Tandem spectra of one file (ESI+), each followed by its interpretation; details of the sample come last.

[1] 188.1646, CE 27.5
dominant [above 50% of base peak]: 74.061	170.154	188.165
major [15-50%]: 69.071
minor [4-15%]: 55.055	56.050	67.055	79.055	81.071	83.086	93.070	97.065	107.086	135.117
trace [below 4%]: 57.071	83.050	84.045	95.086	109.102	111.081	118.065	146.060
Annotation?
Composition C10H22NO2+; not identified further.
Assigned peaks: 55.055 C4H7+; 67.055 C5H7+; 69.071 C5H9+; 79.055 C6H7+; 81.071 C6H9+; 83.086 C6H11+; 93.070 C7H9+ (C3H13NO2 lost); 97.065 C6H9O+ (C4H13NO lost); 107.086 C8H11+ (C2H11NO2 lost); 135.117 C10H15+ (2 H2O + NH3 lost); 170.154 C10H20NO+ (H2O lost); 188.165 precursor

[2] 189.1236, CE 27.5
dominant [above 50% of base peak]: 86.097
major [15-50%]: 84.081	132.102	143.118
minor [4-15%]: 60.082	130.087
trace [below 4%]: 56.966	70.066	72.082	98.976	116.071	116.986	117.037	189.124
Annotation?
C8H17N2O3+; most likely C8H16N2O3 as [M+H]+. No structure assigned.
Assigned peaks: 60.082 C3H10N+; 84.081 C5H10N+; 86.097 C5H12N+; 130.087 C6H12NO2+ (C2H5NO lost); 132.102 C6H14NO2+ (C2H3NO lost); 143.118 C7H15N2O+ (CH2O2 lost); 189.124 precursor
Possible structures for C8H16N2O3 [M+H]+ (probability): Gly-Ile, CCC(C)C(NC(=O)CN)C(=O)O, p=0.15; Gly-Leu, CC(C)CC(NC(=O)CN)C(=O)O, p=0.12; other, p=0.73

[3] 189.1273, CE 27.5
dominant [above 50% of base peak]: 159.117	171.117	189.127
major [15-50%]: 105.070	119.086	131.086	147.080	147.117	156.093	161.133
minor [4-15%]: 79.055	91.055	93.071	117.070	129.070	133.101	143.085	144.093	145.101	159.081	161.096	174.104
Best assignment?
Level 3: related to the [M+H-H2O]+ ion of 8a-methyl-3,5-dimethylidene-dodecahydronaphtho[2,3-b]furan-2-one, C=C1C(=O)OC2CC3(C)CCCC(=C)C3CC12, with -C2H2 (-26.0157 Da). That gives C13H17O+. The formula is firmer than the structure.
Assigned peaks: 79.055 C6H7+; 91.055 C7H7+ (C6H10O lost); 93.071 C7H9+ (C6H8O lost); 105.070 C8H9+ (C5H8O lost); 117.070 C9H9+ (C4H8O lost); 119.086 C9H11+ (C4H6O lost); 129.070 C10H9+ (C3H8O lost); 131.086 C10H11+ (C3H6O lost); 133.101 C10H13+ (C3H4O lost); 143.085 C11H11+ (C2H6O lost); 145.101 C11H13+ (C2H4O lost); 147.080 C10H11O+ (C3H6 lost); 147.117 C11H15+ (C2H2O lost); 156.093 C12H12+•; 159.081 C11H11O+ (C2H6 lost); 159.117 C12H15+ (CH2O lost); 161.096 C11H13O+ (C2H4 lost); 161.133 C12H17+ (CO lost); 171.117 C13H15+ (H2O lost); 189.127 precursor

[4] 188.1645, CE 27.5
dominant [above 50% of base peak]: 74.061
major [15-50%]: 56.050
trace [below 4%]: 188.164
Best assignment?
C10H22NO2+; most likely C10H21NO2 as [M+H]+. No structure assigned.
Assigned peaks: 56.050 C3H6N+; 74.061 C3H8NO+; 188.164 precursor

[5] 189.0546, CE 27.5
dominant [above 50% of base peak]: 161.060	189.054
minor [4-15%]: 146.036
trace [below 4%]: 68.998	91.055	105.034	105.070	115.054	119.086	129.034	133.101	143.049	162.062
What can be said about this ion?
Composition C11H9O3+; not identified further.
Assigned peaks: 161.060 C10H9O2+ (CO lost); 189.054 precursor

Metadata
Organism listed for the study: Rostellularia procumbens
MS platform: Q Exactive
Title: Reference metabolome of Rostellularia procumbens, several tissues, redundant spectra removed
